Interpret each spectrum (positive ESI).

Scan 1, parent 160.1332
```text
160.133, 1000 C8H18NO2+ precursor
101.060, 458 C5H9O2+ (loss of C3H9N)
60.081, 293 C3H10N+ (loss of C5H8O2)
55.055, 105 C4H7+ (loss of C4H11NO2)
83.049, 39 C5H7O+ (loss of C3H11NO)
102.063, 27
70.065, 14
72.045, 14
59.050, 13
84.044, 11
97.028, 11
144.066, 10
98.060, 9
```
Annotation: The ion is C8H18NO2+. Confidence 1.00. RT = 0.3 min

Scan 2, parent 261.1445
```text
86.096, 1000 C5H12N+ (loss of C6H9NO5)
148.061, 222 C5H10NO4+ (loss of C6H11NO)
261.145, 106 C11H21N2O5+ precursor
84.081, 68 C5H10N+ (loss of C6H11NO5)
87.100, 59
130.050, 48 C5H8NO3+ (loss of C6H13NO2)
118.086, 30 C5H12NO2+ (loss of C6H9NO3)
69.070, 29 C5H9+ (loss of C6H12N2O5)
84.045, 25 C4H6NO+ (loss of C7H15NO4)
102.055, 21 C4H8NO2+ (loss of C7H13NO3)
```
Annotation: Leu-Glu, C11H20N2O5, [M+H]+, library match (level 2). SMILES CC(C)CC(N)C(=O)NC(CCC(=O)O)C(=O)O Ambiguous: Isoleucylglutamate (CCC(C)C(N)C(=O)NC(CCC(=O)O)C(=O)O) fits too. RT = 0.4 min

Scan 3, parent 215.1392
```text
70.065, 1000 C4H8N+ (loss of C6H11NO3)
116.071, 524 C5H10NO2+ (loss of C5H9NO)
72.081, 362 C4H10N+ (loss of C6H9NO3)
215.139, 275 C10H19N2O3+ precursor
155.070, 107 C8H11O3+ (loss of C2H8N2)
84.081, 52 C5H10N+ (loss of C5H9NO3)
71.069, 47
129.102, 39
74.060, 26
55.055, 25
109.065, 24
117.074, 24
130.087, 23
198.077, 22
152.071, 21
140.107, 21
```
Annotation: Ion C10H19N2O3+, likely [M+H]+ of C10H18N2O3; structure open. Confidence 0.99. RT = 0.4 min

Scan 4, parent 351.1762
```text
267.134, 1000 C13H19N2O4+ (loss of CH8O4)
86.097, 651 C5H12N+
297.145, 418 C14H21N2O5+ (loss of 3 H2O)
315.155, 361 C14H23N2O6+ (loss of 2 H2O)
190.050, 335 C10H8NO3+ (loss of C4H19NO5)
164.107, 303 C10H14NO+ (loss of C4H13NO7)
154.050, 265 C7H8NO3+ (loss of C7H19NO5)
189.124, 201 C8H17N2O3+ (loss of C6H10O5)
132.102, 180 C6H14NO2+
333.166, 163 C14H25N2O7+ (loss of H2O)
268.137, 162
230.139, 157 C11H20NO4+ (loss of C3H7NO4)
220.119, 156
212.128, 89 C11H18NO3+ (loss of C3H9NO5)
84.081, 85 C5H10N+
202.071, 75 C8H12NO5+ (loss of C6H15NO3)
316.158, 73
96.044, 63 C5H6NO+
298.148, 62
114.103, 60
70.065, 57 C4H8N+
72.081, 57 C4H10N+
69.034, 54 C4H5O+
279.134, 52 C14H19N2O4+ (loss of H8O4)
168.102, 47 C9H14NO2+ (loss of C5H13NO6)
85.029, 46 C4H5O2+
127.039, 43 C6H7O3+
97.028, 43 C5H5O2+
```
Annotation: Ion C14H27N2O8+, likely [M+H]+ of C14H26N2O8; structure open. Confidence 0.96. RT = 0.4 min.
Ranked candidates for C14H26N2O8 [M+H]+: CC(C)CC(NCC(=O)C(O)C(O)C(O)CO)C(=O)NCC(=O)O (in silico) 10%; CC(C)CC(NC(C=O)C(O)C(O)C(O)CO)C(=O)NCC(=O)O (in silico) 3%; none of these 87%

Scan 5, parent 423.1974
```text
339.155, 1000 C16H23N2O6+ (loss of CH8O4)
86.096, 476 C5H12N+
387.176, 380 C17H27N2O8+ (loss of 2 H2O)
164.107, 379 C10H14NO+
112.051, 265
230.139, 204 C11H20NO4+ (loss of C6H11NO6)
340.159, 201
369.166, 161 C17H25N2O7+ (loss of 3 H2O)
226.071, 142 C10H12NO5+ (loss of C7H19NO5)
261.145, 139 C11H21N2O5+ (loss of C6H10O5)
196.134, 124 C11H18NO2+
81.034, 117 C5H5O+
96.044, 114 C5H6NO+
148.061, 111 C5H10NO4+
152.057, 100
132.102, 95 C6H14NO2+
212.128, 91 C11H18NO3+
388.179, 87
194.118, 86 C11H16NO2+
179.071, 78 C10H11O3+
84.081, 77 C5H10N+
405.187, 75 C17H29N2O9+ (loss of H2O)
167.070, 69 C9H11O3+
72.081, 66 C4H10N+
130.050, 62 C5H8NO3+
84.045, 52 C4H6NO+
202.072, 51 C8H12NO5+
97.029, 50 C5H5O2+
```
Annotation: Ion C17H31N2O10+, likely [M+H]+ of C17H30N2O10; structure open. Likely class: Carboxylic acids and derivatives. Confidence 0.94. RT = 0.4 min.
Ranked candidates for C17H30N2O10 [M+H]+: N-Fructosyl isoleucylglutamate, CCC(C)C(NCC1(O)OCC(O)C(O)C1O)C(=O)NC(CCC(=O)O)C(=O)O 14%; CC(C)CC(NCC(=O)C(O)C(O)C(O)CO)C(=O)NC(CCC(=O)O)C(=O)O (in silico) 10%; none of these 76%

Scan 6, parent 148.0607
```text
84.044, 1000 C4H6NO+ (loss of CH2O2 + H2O)
102.055, 318 C4H8NO2+ (loss of CH2O2)
84.081, 302
130.050, 282 C5H8NO3+ (loss of H2O)
130.087, 121
148.061, 78 C5H10NO4+ precursor
88.039, 66
85.048, 48
87.044, 47
56.050, 42 C3H6N+ (loss of C2H4O4)
105.034, 32
85.084, 25
131.054, 21
104.053, 20
```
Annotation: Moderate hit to glutamic acid, NC(CCC(=O)O)C(=O)O; C5H9NO4 as [M+H]+. The formula is firmer than the structure. RT = 0.4 min

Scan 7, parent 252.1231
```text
252.123, 1000 C13H18NO4+ precursor
166.086, 603 C9H12NO2+ (loss of C4H6O2)
87.044, 408 C4H7O2+ (loss of C9H11NO2)
148.076, 296 C9H10NO+ (loss of C4H8O3)
194.082, 124 C10H12NO3+ (loss of C3H6O)
120.081, 108 C8H10N+ (loss of C5H8O4)
137.046, 102
152.071, 79 C8H10NO2+ (loss of C5H8O2)
136.062, 60
101.060, 59 C5H9O2+ (loss of C8H9NO2)
167.090, 48
84.081, 40 C5H10N+ (loss of C8H8O4)
136.076, 33 C8H10NO+ (loss of C5H8O3)
55.055, 33 C4H7+ (loss of C9H11NO4)
182.082, 32 C9H12NO3+ (loss of C4H6O)
149.079, 28
86.097, 23
165.055, 23
70.065, 19
88.047, 18
83.049, 18
235.108, 16
122.097, 16
129.102, 15
195.085, 15
236.129, 15
150.091, 15
234.113, 15
```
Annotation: The ion is C13H18NO4+. Confidence 0.99. RT = 0.5 min

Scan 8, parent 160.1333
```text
160.133, 1000 C8H18NO2+ precursor
101.060, 461 C5H9O2+ (loss of C3H9N)
100.039, 359
113.964, 337
97.065, 290 C6H9O+ (loss of C2H9NO)
60.081, 258 C3H10N+ (loss of C5H8O2)
100.076, 185 C5H10NO+ (loss of C3H8O)
128.034, 143
69.070, 141 C5H9+ (loss of C3H9NO2)
102.091, 114 C5H12NO+ (loss of C3H6O)
115.039, 100
85.065, 97 C5H9O+ (loss of C3H9NO)
55.055, 92 C4H7+ (loss of C4H11NO2)
125.060, 86
142.087, 82
131.975, 70
98.060, 66 C5H8NO+ (loss of C3H10O)
83.049, 66 C5H7O+ (loss of C3H11NO)
114.128, 63 C7H16N+ (loss of CH2O2)
113.060, 61
142.123, 60 C8H16NO+ (loss of H2O)
70.065, 60 C4H8N+ (loss of C4H10O2)
114.055, 60
81.070, 57 C6H9+ (loss of C2H9NO2)
87.044, 55 C4H7O2+ (loss of C4H11N)
143.070, 54
72.045, 52 C3H6NO+ (loss of C5H12O)
116.107, 50 C6H14NO+ (loss of C2H4O)
```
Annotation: The ion is C8H18NO2+. Confidence 0.99. RT = 0.5 min

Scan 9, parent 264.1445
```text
200.129, 1000 C10H18NO3+ (loss of CH2O2 + H2O)
246.134, 914 C11H20NO5+ (loss of H2O)
166.086, 728 C9H12NO2+ (loss of C2H10O4)
122.071, 522
228.123, 473 C11H18NO4+ (loss of 2 H2O)
86.097, 363 C5H12N+ (loss of C6H10O6)
101.060, 354 C5H9O2+ (loss of C6H13NO4)
218.139, 288 C10H20NO4+ (loss of CH2O2)
120.081, 260 C8H10N+ (loss of C3H12O6)
55.055, 247 C4H7+
84.081, 211 C5H10N+ (loss of C6H12O6)
152.057, 207
131.058, 203
176.016, 183
150.078, 175
220.118, 145 C9H18NO5+ (loss of C2H4O)
238.016, 139
247.136, 135
84.044, 133 C4H6NO+ (loss of C7H16O5)
99.044, 131 C5H7O2+ (loss of C6H15NO4)
132.102, 127 C6H14NO2+ (loss of C5H8O4)
70.065, 121 C4H8N+ (loss of C7H14O6)
141.066, 118
182.118, 115 C10H16NO2+ (loss of CH6O4)
144.048, 114
72.081, 98 C4H10N+ (loss of C7H12O6)
88.039, 95 C3H6NO2+ (loss of C8H16O4)
83.049, 91 C5H7O+ (loss of C6H15NO5)
```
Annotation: Ion C11H22NO6+, likely [M+H]+ of C11H21NO6; structure open. Confidence 0.92. RT = 0.5 min.
Ranked candidates for C11H21NO6 [M+H]+: CC(C)CC(NC(=O)C(O)C(O)C(C)O)C(=O)O (in silico) 9%; CCC(C)C(NC(=O)C(O)C(O)C(C)O)C(=O)O (in silico) 8%; none of these 83%

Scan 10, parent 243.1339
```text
86.096, 1000 C5H12N+ (loss of C6H7NO4)
197.129, 873 C10H17N2O2+ (loss of CH2O2)
84.044, 783 C4H6NO+ (loss of C7H13NO3)
132.102, 500 C6H14NO2+ (loss of C5H5NO2)
129.066, 415 C5H9N2O2+ (loss of C6H10O2)
243.134, 344 C11H19N2O4+ precursor
121.065, 162
127.050, 141
198.133, 86
69.070, 74 C5H9+ (loss of C6H10N2O4)
87.100, 60
225.159, 56
100.076, 54 C5H10NO+ (loss of C6H9NO3)
83.060, 53
84.081, 52 C5H10N+ (loss of C6H9NO4)
70.065, 47 C4H8N+ (loss of C7H11NO4)
169.134, 44 C9H17N2O+ (loss of C2H2O3)
225.123, 40 C11H17N2O3+ (loss of H2O)
101.060, 37
99.044, 36
85.048, 34
117.055, 32
133.106, 28
118.086, 27 C5H12NO2+ (loss of C6H7NO2)
226.108, 22
130.069, 22
226.144, 21
56.050, 21 C3H6N+ (loss of C8H13NO4)
```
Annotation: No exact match. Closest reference: Pyroglutamylvaline, CC(C)C(NC(=O)C1CCC(=O)N1)C(=O)O ([M+H]+ 229.1183), shifted by +14.0157 (+CH2). That gives C11H18N2O4 ([M+H]+). Probably one more CH2 (methylated form or homolog); the site is not known. The scaffold is a hypothesis. RT = 0.6 min

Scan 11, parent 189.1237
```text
86.096, 1000 C5H12N+ (loss of C3H5NO3)
143.118, 746 C7H15N2O+ (loss of CH2O2)
132.102, 485 C6H14NO2+ (loss of C2H3NO)
75.056, 226 C2H7N2O+ (loss of C6H10O2)
144.121, 65
87.100, 58
69.070, 38
133.105, 36
189.124, 29 C8H17N2O3+ precursor
```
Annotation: The ion is C8H17N2O3+. Confidence 1.00. RT = 0.6 min

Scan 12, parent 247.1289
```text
86.097, 1000 C5H12N+ (loss of C5H7NO5)
201.124, 731 C9H17N2O3+ (loss of CH2O2)
132.102, 652 C6H14NO2+ (loss of C4H5NO3)
88.039, 474 C3H6NO2+ (loss of C7H13NO3)
141.103, 416 C7H13N2O+ (loss of C3H6O4)
166.086, 355 C9H12NO2+ (loss of CH7NO3)
212.092, 305 C10H14NO4+ (loss of H2O + NH3)
187.108, 187 C8H15N2O3+ (loss of C2H4O2)
156.102, 142 C8H14NO2+ (loss of C2H5NO3)
69.070, 140 C5H9+ (loss of C5H10N2O5)
247.129, 121 C10H19N2O5+ precursor
116.071, 120 C5H10NO2+ (loss of C5H9NO3)
183.113, 107 C9H15N2O2+ (loss of CH2O2 + H2O)
229.118, 99 C10H17N2O4+ (loss of H2O)
98.024, 94 C4H4NO2+ (loss of C6H15NO3)
110.024, 80 C5H4NO2+ (loss of C5H15NO3)
104.053, 77
202.127, 73
184.097, 62 C9H14NO3+ (loss of CH5NO2)
87.100, 60
87.055, 55 C3H7N2O+ (loss of C7H12O4)
124.040, 55 C6H6NO2+ (loss of C4H13NO3)
213.095, 54
167.090, 52
113.107, 52 C6H13N2+ (loss of C4H6O5)
133.106, 50
85.040, 43 C3H5N2O+ (loss of C7H14O4)
142.106, 42
```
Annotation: Putatively aspartylleucine (C10H18N2O5, [M+H]+): CC(C)CC(NC(=O)C(N)CC(=O)O)C(=O)O Isomers are not excluded. RT = 0.6 min

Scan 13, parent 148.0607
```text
84.044, 1000 C4H6NO+ (loss of CH2O2 + H2O)
102.055, 323 C4H8NO2+ (loss of CH2O2)
130.050, 314 C5H8NO3+ (loss of H2O)
84.081, 293
130.087, 129
105.034, 80
148.061, 72 C5H10NO4+ precursor
103.054, 65
88.039, 53 C3H6NO2+ (loss of C2H4O2)
85.048, 43
56.050, 35
87.044, 35
107.049, 34
79.054, 28
85.028, 27
```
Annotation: glutamic acid, NC(CCC(=O)O)C(=O)O; C5H9NO4, [M+H]+. No standard was run. Confidence 0.98. RT = 0.6 min.
Ranked candidates for C5H9NO4 [M+H]+: glutamic acid, NC(CCC(=O)O)C(=O)O 98%; none of these 2%

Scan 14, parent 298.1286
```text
280.118, 1000 C14H18NO5+ (loss of H2O)
234.112, 810 C13H16NO3+ (loss of CH2O2 + H2O)
262.107, 406 C14H16NO4+ (loss of 2 H2O)
120.081, 399 C8H10N+ (loss of C6H10O6)
131.058, 183
132.081, 179 C9H10N+ (loss of C5H10O6)
281.121, 157
235.116, 136
252.123, 128 C13H18NO4+ (loss of CH2O2)
144.081, 122 C10H10N+ (loss of C4H10O6)
166.086, 121 C9H12NO2+ (loss of C5H8O4)
216.102, 108 C13H14NO2+ (loss of CH6O4)
91.054, 94 C7H7+
198.092, 88 C13H12NO+ (loss of CH8O5)
156.081, 86 C11H10N+ (loss of C3H10O6)
263.111, 74
87.032, 67
280.166, 64
85.028, 57 C4H5O2+
195.113, 57
178.086, 53 C10H12NO2+ (loss of C4H8O4)
87.044, 53 C4H7O2+
130.065, 52 C9H8N+ (loss of C5H12O6)
162.091, 50 C10H12NO+ (loss of C4H8O5)
244.097, 47 C14H14NO3+ (loss of 3 H2O)
254.150, 45
108.044, 36
115.039, 32
```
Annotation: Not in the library, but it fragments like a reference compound (O=CC(NC(Cc1ccccc1)C(=O)O)C(O)C(O)C(O)CO) offset by -30.0106 = -CH2O. That gives C14H19NO6 ([M+H]+). The link is tentative. RT = 0.7 min

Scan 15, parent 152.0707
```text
152.071, 1000 C8H10NO2+ precursor
110.060, 868 C6H8NO+ (loss of C2H2O)
59.050, 291 C3H7O+ (loss of C5H3NO)
111.063, 67
128.020, 37
111.044, 34
134.060, 27
111.081, 23
107.086, 21
95.049, 21
117.091, 19
```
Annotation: The ion is C8H10NO2+. Confidence 1.00. RT = 0.7 min

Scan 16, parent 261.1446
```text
197.129, 1000 C10H17N2O2+ (loss of CH2O2 + H2O)
132.102, 896 C6H14NO2+ (loss of C5H7NO3)
86.096, 858 C5H12N+ (loss of C6H9NO5)
243.134, 683 C11H19N2O4+ (loss of H2O)
84.044, 668 C4H6NO+ (loss of C7H15NO4)
102.055, 156 C4H8NO2+ (loss of C7H13NO3)
129.066, 135 C5H9N2O2+ (loss of C6H12O3)
198.132, 106
244.137, 99
141.066, 80 C6H9N2O2+ (loss of C5H12O3)
225.123, 79 C11H17N2O3+ (loss of 2 H2O)
133.105, 68
87.100, 47
85.048, 28
```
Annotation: Ion C11H21N2O5+, likely [M+H]+ of C11H20N2O5; structure open. Confidence 0.99. RT = 0.7 min.
Ranked candidates for C11H20N2O5 [M+H]+: glutamylisoleucine, CCC(C)C(NC(=O)C(N)CCC(=O)O)C(=O)O 43%; Glu-Leu, CC(C)CC(NC(=O)C(N)CCC(=O)O)C(=O)O 3%; gamma-Glu-Ile, CCC(C)C(NC(=O)CCC(N)C(=O)O)C(=O)O 3%; none of these 51%

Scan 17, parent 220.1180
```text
185.081, 1000 C9H13O4+ (loss of H2O + NH3)
167.070, 452 C9H11O3+ (loss of 2 H2O + NH3)
139.076, 323 C8H11O2+ (loss of CH7NO3)
125.060, 238 C7H9O2+ (loss of C2H9NO3)
143.071, 237 C7H11O3+ (loss of C2H7NO2)
141.055, 232 C7H9O3+ (loss of C2H9NO2)
121.065, 228 C8H9O+ (loss of CH9NO4)
149.060, 227 C9H9O2+ (loss of H9NO3)
90.055, 172
220.118, 164 C9H18NO5+ precursor
141.091, 160 C8H13O2+ (loss of CH5NO3)
60.045, 134
203.091, 123 C9H15O5+ (loss of NH3)
186.084, 97
85.028, 91 C4H5O2+ (loss of C5H13NO3)
132.102, 89
86.097, 87
101.023, 85 C4H5O3+ (loss of C5H13NO2)
109.065, 80 C7H9O+ (loss of C2H9NO4)
97.065, 78 C6H9O+ (loss of C3H9NO4)
173.129, 77
176.107, 68
202.108, 68 C9H16NO4+ (loss of H2O)
123.080, 67 C8H11O+ (loss of CH7NO4)
155.107, 65
184.097, 63 C9H14NO3+ (loss of 2 H2O)
107.049, 56 C7H7O+ (loss of C2H11NO4)
74.060, 52
```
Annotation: Ion C9H18NO5+, likely [M+NH4]+ of C9H14O5; structure open. Confidence 0.96. RT = 0.8 min.
Ranked candidates for C9H14O5 [M+NH4]+: 3-hydroxy-4-(6-oxooxan-2-yl)butanoic acid, O=C(O)CC(O)CC1CCCC(=O)O1 4%; 4-oxononanedioic acid, O=C(O)CCCCC(=O)CCC(=O)O 4%; O=C(O)CCC1CCC(CC(=O)O)O1 (in silico) 3%; none of these 89%

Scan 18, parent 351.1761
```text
267.134, 1000 C13H19N2O4+ (loss of CH8O4)
132.102, 486 C6H14NO2+
86.096, 405 C5H12N+
143.118, 367 C7H15N2O+
221.129, 312 C12H17N2O2+ (loss of C2H10O6)
231.134, 305 C10H19N2O4+ (loss of C4H8O4)
185.129, 284 C9H17N2O2+ (loss of C5H10O6)
189.124, 239 C8H17N2O3+ (loss of C6H10O5)
83.049, 196 C5H7O+
268.138, 148
84.081, 142 C5H10N+
162.076, 142 C6H12NO4+ (loss of C8H15NO4)
297.144, 133 C14H21N2O5+ (loss of 3 H2O)
85.028, 131 C4H5O2+
120.081, 128 C8H10N+
70.065, 94 C4H8N+
315.155, 91 C14H23N2O6+ (loss of 2 H2O)
108.044, 83 C6H6NO+
97.029, 82 C5H5O2+
156.065, 73 C7H10NO3+ (loss of C7H17NO5)
84.045, 72 C4H6NO+
140.071, 71 C7H10NO2+
218.104, 69
81.034, 69 C5H5O+
72.045, 68 C3H6NO+
171.113, 62 C8H15N2O2+ (loss of C6H12O6)
251.139, 59 C13H19N2O3+ (loss of CH8O5)
85.040, 57 C3H5N2O+
```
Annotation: Ion C14H27N2O8+, likely [M+H]+ of C14H26N2O8; structure open. Confidence 0.95. RT = 0.8 min

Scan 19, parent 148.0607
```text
84.044, 1000 C4H6NO+ (loss of CH2O2 + H2O)
102.055, 327 C4H8NO2+ (loss of CH2O2)
101.060, 319
130.050, 292 C5H8NO3+ (loss of H2O)
84.081, 271
111.044, 151
105.034, 134
55.055, 116
130.087, 114
83.049, 72
148.061, 68 C5H10NO4+ precursor
88.039, 66
129.055, 59
85.048, 52
102.063, 42
56.050, 35 C3H6N+ (loss of C2H4O4)
130.967, 25
85.084, 24
87.044, 24
85.028, 23 C4H5O2+ (loss of CH5NO2)
112.047, 22
101.115, 22
```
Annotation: [M+H]+ of C5H9NO4. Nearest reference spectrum glutamic acid, NC(CCC(=O)O)C(=O)O; the fit is partial, so an isomer is as likely. RT = 0.8 min

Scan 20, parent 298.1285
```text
280.118, 1000 C14H18NO5+ (loss of H2O)
234.112, 990 C13H16NO3+ (loss of CH2O2 + H2O)
87.044, 672 C4H7O2+
222.076, 583 C11H12NO4+ (loss of C3H8O2)
264.086, 536 C13H14NO5+ (loss of CH6O)
120.081, 512 C8H10N+ (loss of C6H10O6)
262.108, 482 C14H16NO4+ (loss of 2 H2O)
280.166, 482
89.060, 413 C4H9O2+
178.086, 335 C10H12NO2+ (loss of C4H8O4)
254.972, 320
236.961, 307
81.070, 300 C6H9+
166.086, 278 C9H12NO2+ (loss of C5H8O4)
194.082, 272 C10H12NO3+ (loss of C4H8O3)
57.070, 255 C4H9+
71.086, 248 C5H11+
237.123, 232
221.092, 231
95.086, 229 C7H11+
281.121, 227
70.065, 222 C4H8N+
69.070, 215 C5H9+
246.076, 207 C13H12NO4+ (loss of CH8O2)
84.081, 206 C5H10N+
239.102, 201
131.058, 201
83.086, 200 C6H11+
```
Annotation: Ion C14H20NO6+, likely [M+H]+ of C14H19NO6; structure open. Confidence 0.84. RT = 0.9 min.
Ranked candidates for C14H19NO6 [M+H]+: O=C(O)C(Cc1ccccc1)NCC(=O)C(O)C(O)CO 11%; CC(O)C(O)C(O)C(=O)NC(Cc1ccccc1)C(=O)O (in silico) 5%; none of these 84%

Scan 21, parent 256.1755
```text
89.060, 1000 C4H9O2+ (*CCOCCO)
133.086, 617 C6H13O3+ (*CCOCCOCCO)
239.149, 603 C10H23O6+ (loss of NH3)
177.112, 83 C8H17O4+ (*CCOCCOCCOCCO)
240.151, 74
90.063, 50
151.097, 50 C6H15O4+ (*OCCOCCOCCO)
167.086, 45
134.089, 41
195.123, 33
```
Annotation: pentaethylene glycol, OCCOCCOCCOCCOCCO; C10H22O6, [M+NH4]+. No standard was run. Confidence 0.91. RT = 0.9 min.
Ranked candidates for C10H22O6 [M+NH4]+: pentaethylene glycol, OCCOCCOCCOCCOCCO 91%; none of these 9%

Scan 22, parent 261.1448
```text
86.097, 1000 C5H12N+ (loss of C6H9NO5)
197.129, 972 C10H17N2O2+ (loss of CH2O2 + H2O)
132.102, 915 C6H14NO2+ (loss of C5H7NO3)
143.107, 778 C8H15O2+ (loss of C3H6N2O3)
84.044, 767 C4H6NO+ (loss of C7H15NO4)
243.134, 705 C11H19N2O4+ (loss of H2O)
125.096, 426 C8H13O+ (loss of C3H8N2O4)
167.082, 259 C8H11N2O2+ (loss of C3H10O3)
107.086, 215 C8H11+ (loss of C3H10N2O5)
102.055, 214 C4H8NO2+ (loss of C7H13NO3)
195.077, 174 C9H11N2O3+ (loss of C2H10O2)
243.032, 158
70.065, 138 C4H8N+ (loss of C7H13NO5)
129.066, 136 C5H9N2O2+ (loss of C6H12O3)
71.049, 113 C4H7O+ (loss of C7H14N2O4)
101.060, 108 C5H9O2+ (loss of C6H12N2O3)
198.133, 104
85.065, 103 C5H9O+ (loss of C6H12N2O4)
127.076, 101 C7H11O2+ (loss of C4H10N2O3)
141.066, 92 C6H9N2O2+ (loss of C5H12O3)
97.101, 88 C7H13+ (loss of C4H8N2O5)
84.081, 75 C5H10N+ (loss of C6H11NO5)
113.060, 75 C6H9O2+ (loss of C5H12N2O3)
99.044, 73 C5H7O2+ (loss of C6H14N2O3)
225.124, 70 C11H17N2O3+ (loss of 2 H2O)
118.086, 65 C5H12NO2+ (loss of C6H9NO3)
56.050, 64 C3H6N+
244.137, 64
```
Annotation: Ion C11H21N2O5+, likely [M+H]+ of C11H20N2O5; structure open. Confidence 0.94. RT = 0.9 min

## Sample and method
Organism or sample type: Homo sapiens
MS platform: Q Exactive
Study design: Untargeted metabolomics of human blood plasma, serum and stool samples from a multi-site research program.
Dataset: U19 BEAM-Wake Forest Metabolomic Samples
